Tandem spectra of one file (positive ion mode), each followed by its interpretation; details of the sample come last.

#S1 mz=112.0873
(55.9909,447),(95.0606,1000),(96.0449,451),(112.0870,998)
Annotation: The ion is C5H10N3+. Possibly formed in the source. Confidence 1.00. Retention time: 1302 s. Energy setting: 40.
Assigned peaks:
- m/z 95.0606 C5H7N2+
- m/z 112.0870 C5H10N3+ precursor

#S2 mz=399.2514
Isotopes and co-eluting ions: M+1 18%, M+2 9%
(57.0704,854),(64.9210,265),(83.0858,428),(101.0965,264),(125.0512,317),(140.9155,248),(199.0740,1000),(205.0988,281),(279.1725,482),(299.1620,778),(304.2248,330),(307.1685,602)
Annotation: C18H39O7P, seen as [M+H]+; assigned to Tri(butoxyethyl)phosphate, CCCCOCCOP(=O)(OCCOCCCC)OCCOCCCC. Confidence 0.91. Retention time: 1300 s. Energy setting: 40.
Structure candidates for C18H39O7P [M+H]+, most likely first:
- Tri(butoxyethyl)phosphate, CCCCOCCOP(=O)(OCCOCCCC)OCCOCCCC (0.91)
- not listed (0.09)
Assigned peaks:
- m/z 57.0704 C4H9+ (*CCCC)
- m/z 83.0858 C6H11+
- m/z 101.0965 C6H13O+ (*CCOCCCC)
- m/z 199.0740 C6H16O5P+
- m/z 205.0988 C9H18O3P+
- m/z 279.1725 C13H28O4P+
- m/z 299.1620 C12H28O6P+ (*OP(=O)(OCCOCCCC)OCCOCCCC)

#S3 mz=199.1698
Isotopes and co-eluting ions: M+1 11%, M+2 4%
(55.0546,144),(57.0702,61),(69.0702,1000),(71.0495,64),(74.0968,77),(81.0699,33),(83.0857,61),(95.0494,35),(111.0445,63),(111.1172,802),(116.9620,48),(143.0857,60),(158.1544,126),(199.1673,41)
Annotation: The ion is C12H23O2+. Confidence 1.00. Retention time: 1299 s. Energy setting: 40.
Assigned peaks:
- m/z 55.0546 C4H7+
- m/z 57.0702 C4H9+
- m/z 69.0702 C5H9+
- m/z 71.0495 C4H7O+
- m/z 83.0857 C6H11+
- m/z 111.1172 C8H15+

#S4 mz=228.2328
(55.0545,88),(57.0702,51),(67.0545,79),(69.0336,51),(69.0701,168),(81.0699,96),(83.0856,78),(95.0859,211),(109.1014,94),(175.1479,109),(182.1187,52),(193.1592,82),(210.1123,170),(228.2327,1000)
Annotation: The ion is C14H30NO+. Confidence 0.97. Retention time: 1301 s. Energy setting: 40.
Assigned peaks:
- m/z 55.0545 C4H7+
- m/z 57.0702 C4H9+
- m/z 67.0545 C5H7+
- m/z 69.0336 C4H5O+
- m/z 69.0701 C5H9+
- m/z 81.0699 C6H9+
- m/z 83.0856 C6H11+
- m/z 95.0859 C7H11+
- m/z 109.1014 C8H13+
- m/z 228.2327 C14H30NO+ precursor

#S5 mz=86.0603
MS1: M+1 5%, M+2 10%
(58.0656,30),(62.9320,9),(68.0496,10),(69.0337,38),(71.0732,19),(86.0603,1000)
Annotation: The ion is C4H8NO+. Possibly formed in the source. Confidence 1.00. Retention time: 1298 s. Energy setting: 40.
Assigned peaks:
- m/z 58.0656 C3H8N+
- m/z 68.0496 C4H6N+
- m/z 69.0337 C4H5O+
- m/z 86.0603 C4H8NO+ precursor

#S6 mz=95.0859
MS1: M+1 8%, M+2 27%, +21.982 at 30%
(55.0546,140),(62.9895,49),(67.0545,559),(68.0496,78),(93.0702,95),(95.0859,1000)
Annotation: The ion is C7H11+. Possibly formed in the source. Confidence 0.99. Retention time: 1297 s. Energy setting: 40.
Assigned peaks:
- m/z 55.0546 C4H7+
- m/z 67.0545 C5H7+
- m/z 95.0859 C7H11+ precursor

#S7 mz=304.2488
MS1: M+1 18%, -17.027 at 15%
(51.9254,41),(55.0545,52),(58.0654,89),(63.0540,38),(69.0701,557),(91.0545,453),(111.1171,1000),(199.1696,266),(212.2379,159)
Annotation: The ion is C16H34NO4+. Confidence 0.99. Retention time: 1304 s. Energy setting: 40.
Assigned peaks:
- m/z 55.0545 C4H7+
- m/z 69.0701 C5H9+
- m/z 91.0545 C7H7+
- m/z 111.1171 C8H15+
- m/z 199.1696 C12H23O2+
- m/z 212.2379 C14H30N+

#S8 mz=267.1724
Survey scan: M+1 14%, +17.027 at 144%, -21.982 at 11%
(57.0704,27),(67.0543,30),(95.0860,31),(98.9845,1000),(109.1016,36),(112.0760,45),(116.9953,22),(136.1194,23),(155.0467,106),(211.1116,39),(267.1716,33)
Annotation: C12H27O4P, seen as [M+H]+; assigned to Tributyl phosphate, CCCCOP(=O)(OCCCC)OCCCC. Confidence 0.90. Retention time: 1303 s. Energy setting: 40.
Structure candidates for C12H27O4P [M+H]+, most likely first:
- Tributyl phosphate, CCCCOP(=O)(OCCCC)OCCCC (0.90)
- not listed (0.10)
Assigned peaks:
- m/z 98.9845 H4O4P+
- m/z 155.0467 C4H12O4P+
- m/z 267.1716 C12H28O4P+ precursor

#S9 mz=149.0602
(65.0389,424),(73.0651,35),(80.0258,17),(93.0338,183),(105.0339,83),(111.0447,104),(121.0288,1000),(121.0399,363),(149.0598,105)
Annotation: The ion is C9H9O2+. Confidence 1.00. Retention time: 1300 s. Energy setting: 40.
Structure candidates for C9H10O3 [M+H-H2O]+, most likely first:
- Ethyl salicylate, CCOC(=O)c1ccccc1O (0.23)
- 2-Ethoxybenzoic acid, CCOc1ccccc1C(=O)O (0.03)
- not listed (0.74)
Assigned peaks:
- m/z 65.0389 C5H5+
- m/z 93.0338 C6H5O+
- m/z 105.0339 C7H5O+
- m/z 111.0447 C6H7O2+
- m/z 121.0288 C7H5O2+
- m/z 149.0598 C9H9O2+ precursor

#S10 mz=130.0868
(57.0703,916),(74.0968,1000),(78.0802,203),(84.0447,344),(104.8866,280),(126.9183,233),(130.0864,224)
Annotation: Likely formula C6H11NO2 ([M+H]+, ion C6H12NO2+). Confidence 0.92. Retention time: 1298 s. Energy setting: 40.
Structure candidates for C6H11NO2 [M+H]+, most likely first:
- Pipecolic acid, O=C(O)C1CCCCN1 (0.37)
- N-(2-methylpropyl)-2-oxoacetamide, CC(C)CNC(=O)C=O (0.04)
- not listed (0.59)
Assigned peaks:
- m/z 57.0703 C4H9+
- m/z 74.0968 C4H12N+
- m/z 84.0447 C4H6NO+
- m/z 130.0864 C6H12NO2+ precursor

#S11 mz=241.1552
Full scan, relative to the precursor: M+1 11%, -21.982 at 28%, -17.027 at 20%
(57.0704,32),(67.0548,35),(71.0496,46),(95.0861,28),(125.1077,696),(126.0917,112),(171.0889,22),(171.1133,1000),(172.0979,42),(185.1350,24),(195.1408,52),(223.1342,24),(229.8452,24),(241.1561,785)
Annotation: The ion is C12H21N2O3+. Confidence 0.91. Retention time: 1297 s. Energy setting: 40.
Assigned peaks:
- m/z 71.0496 C4H7O+
- m/z 125.1077 C7H13N2+
- m/z 126.0917 C7H12NO+
- m/z 171.1133 C8H15N2O2+
- m/z 172.0979 C8H14NO3+
- m/z 241.1561 C12H21N2O3+ precursor

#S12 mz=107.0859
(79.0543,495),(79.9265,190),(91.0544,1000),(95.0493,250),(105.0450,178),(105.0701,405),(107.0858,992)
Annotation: The ion is C8H11+. Confidence 1.00. Retention time: 1300 s. Energy setting: 40.
Structure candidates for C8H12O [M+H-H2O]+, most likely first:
- 2,5-dimethylcyclohexa-2,4-dien-1-ol, CC1=CC=C(C)C(O)C1 (0.07)
- 1,5-dimethylcyclohexa-2,4-dien-1-ol, CC1=CC=CC(C)(O)C1 (0.06)
- 1,4-dimethylcyclohexa-2,4-dien-1-ol, CC1=CCC(C)(O)C=C1 (0.05)
- not listed (0.82)
Assigned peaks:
- m/z 79.0543 C6H7+
- m/z 91.0544 C7H7+
- m/z 107.0858 C8H11+ precursor

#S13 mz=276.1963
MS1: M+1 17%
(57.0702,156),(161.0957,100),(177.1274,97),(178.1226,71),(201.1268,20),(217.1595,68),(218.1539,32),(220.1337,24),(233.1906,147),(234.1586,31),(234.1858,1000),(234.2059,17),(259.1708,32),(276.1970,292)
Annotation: The ion is C17H26NO2+. Confidence 0.93. Retention time: 1303 s. Energy setting: 40.
Structure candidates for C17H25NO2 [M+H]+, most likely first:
- CC(C)(C)c1cc(C2CC(=O)N2)cc(C(C)(C)C)c1O (in silico) (0.10)
- 3-(3,5-ditert-butyl-2-hydroxyphenyl)prop-2-enamide, CC(C)(C)c1cc(C=CC(N)=O)c(O)c(C(C)(C)C)c1 (0.03)
- not listed (0.87)
Assigned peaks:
- m/z 57.0702 C4H9+
- m/z 161.0957 C11H13O+
- m/z 177.1274 C12H17O+
- m/z 178.1226 C11H16NO+
- m/z 217.1595 C15H21O+
- m/z 233.1906 C16H25O+
- m/z 234.1858 C15H24NO+
- m/z 276.1970 C17H26NO2+ precursor

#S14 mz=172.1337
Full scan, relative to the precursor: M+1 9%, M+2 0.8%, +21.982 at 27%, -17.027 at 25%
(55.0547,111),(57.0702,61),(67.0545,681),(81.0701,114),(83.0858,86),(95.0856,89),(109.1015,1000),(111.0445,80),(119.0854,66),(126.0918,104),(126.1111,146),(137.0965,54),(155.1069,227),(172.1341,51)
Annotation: Level 3: related to FA 9:2, with +H3N (+17.0265 Da). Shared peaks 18, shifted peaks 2. That gives C9H18NO2+. Reads as ammonia added, most simply the ammonium adduct of the same compound. The link is tentative. Retention time: 1303 s. Energy setting: 40.
Assigned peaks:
- m/z 55.0547 C4H7+
- m/z 57.0702 C4H9+
- m/z 67.0545 C5H7+
- m/z 81.0701 C6H9+
- m/z 83.0858 C6H11+
- m/z 95.0856 C7H11+
- m/z 109.1015 C8H13+
- m/z 119.0854 C9H11+
- m/z 126.0918 C7H12NO+
- m/z 137.0965 C9H13O+
- m/z 155.1069 C9H15O2+
- m/z 172.1341 C9H18NO2+ precursor

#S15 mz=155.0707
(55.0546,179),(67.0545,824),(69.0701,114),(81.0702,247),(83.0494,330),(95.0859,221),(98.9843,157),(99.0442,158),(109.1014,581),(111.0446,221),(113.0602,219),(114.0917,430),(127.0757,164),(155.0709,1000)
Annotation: The ion is C8H11O3+. Possibly formed in the source. Confidence 0.99. Retention time: 1301 s. Energy setting: 40.
Assigned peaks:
- m/z 55.0546 C4H7+
- m/z 67.0545 C5H7+
- m/z 69.0701 C5H9+
- m/z 81.0702 C6H9+
- m/z 83.0494 C5H7O+
- m/z 99.0442 C5H7O2+
- m/z 111.0446 C6H7O2+
- m/z 113.0602 C6H9O2+
- m/z 127.0757 C7H11O2+
- m/z 155.0709 C8H11O3+ precursor

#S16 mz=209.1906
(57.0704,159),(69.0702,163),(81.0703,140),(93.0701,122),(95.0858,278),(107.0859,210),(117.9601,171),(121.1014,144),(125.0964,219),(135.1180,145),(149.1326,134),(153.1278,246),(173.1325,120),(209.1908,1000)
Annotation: The ion is C14H25O+. Confidence 1.00. Retention time: 1300 s. Energy setting: 40.
Assigned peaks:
- m/z 57.0704 C4H9+
- m/z 69.0702 C5H9+
- m/z 81.0703 C6H9+
- m/z 93.0701 C7H9+
- m/z 95.0858 C7H11+
- m/z 107.0859 C8H11+
- m/z 121.1014 C9H13+
- m/z 125.0964 C8H13O+
- m/z 135.1180 C10H15+
- m/z 149.1326 C11H17+
- m/z 153.1278 C10H17O+
- m/z 209.1908 C14H25O+ precursor

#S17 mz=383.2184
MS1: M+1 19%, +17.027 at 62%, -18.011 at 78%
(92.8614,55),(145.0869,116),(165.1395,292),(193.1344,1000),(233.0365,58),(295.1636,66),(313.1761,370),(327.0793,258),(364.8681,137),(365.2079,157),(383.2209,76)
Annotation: Level 4: C19H30N2O6 | [M+H]+. Retention time: 1297 s. Energy setting: 40.
Assigned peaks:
- m/z 145.0869 C7H13O3+
- m/z 165.1395 C10H17N2+
- m/z 193.1344 C11H17N2O+
- m/z 313.1761 C15H25N2O5+
- m/z 365.2079 C19H29N2O5+
- m/z 383.2209 C19H31N2O6+ precursor

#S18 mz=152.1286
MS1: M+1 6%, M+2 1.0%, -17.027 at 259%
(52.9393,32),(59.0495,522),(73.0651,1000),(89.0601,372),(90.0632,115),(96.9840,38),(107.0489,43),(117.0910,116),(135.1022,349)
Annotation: Likely formula C6H14O3 ([M+NH4]+, ion C6H18NO3+). Confidence 0.96. Retention time: 1299 s. Energy setting: 40.
Structure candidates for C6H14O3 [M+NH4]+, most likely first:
- 2-(2-Ethoxyethoxy)ethanol, CCOCCOCCO (0.60)
- not listed (0.40)
Assigned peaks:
- m/z 59.0495 C3H7O+
- m/z 73.0651 C4H9O+
- m/z 89.0601 C4H9O2+
- m/z 117.0910 C6H13O2+
- m/z 135.1022 C6H15O3+

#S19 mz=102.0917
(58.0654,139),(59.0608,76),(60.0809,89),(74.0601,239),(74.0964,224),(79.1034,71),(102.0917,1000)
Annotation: The ion is C5H12NO+. Confidence 1.00. Retention time: 1303 s. Energy setting: 40.
Assigned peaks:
- m/z 58.0654 C3H8N+
- m/z 60.0809 C3H10N+
- m/z 74.0601 C3H8NO+
- m/z 74.0964 C4H12N+
- m/z 102.0917 C5H12NO+ precursor

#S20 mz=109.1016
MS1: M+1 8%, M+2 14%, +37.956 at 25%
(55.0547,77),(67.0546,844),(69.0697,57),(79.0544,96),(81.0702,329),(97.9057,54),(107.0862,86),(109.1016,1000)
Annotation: The ion is C8H13+. Confidence 1.00. Retention time: 1300 s. Energy setting: 40.
Assigned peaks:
- m/z 55.0547 C4H7+
- m/z 67.0546 C5H7+
- m/z 69.0697 C5H9+
- m/z 79.0544 C6H7+
- m/z 81.0702 C6H9+
- m/z 109.1016 C8H13+ precursor

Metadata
Acquired on: Thermo Q Exactive HF-X Orbitrap
Run type: pooled QC
Method: positive ion data-dependent MS/MS
This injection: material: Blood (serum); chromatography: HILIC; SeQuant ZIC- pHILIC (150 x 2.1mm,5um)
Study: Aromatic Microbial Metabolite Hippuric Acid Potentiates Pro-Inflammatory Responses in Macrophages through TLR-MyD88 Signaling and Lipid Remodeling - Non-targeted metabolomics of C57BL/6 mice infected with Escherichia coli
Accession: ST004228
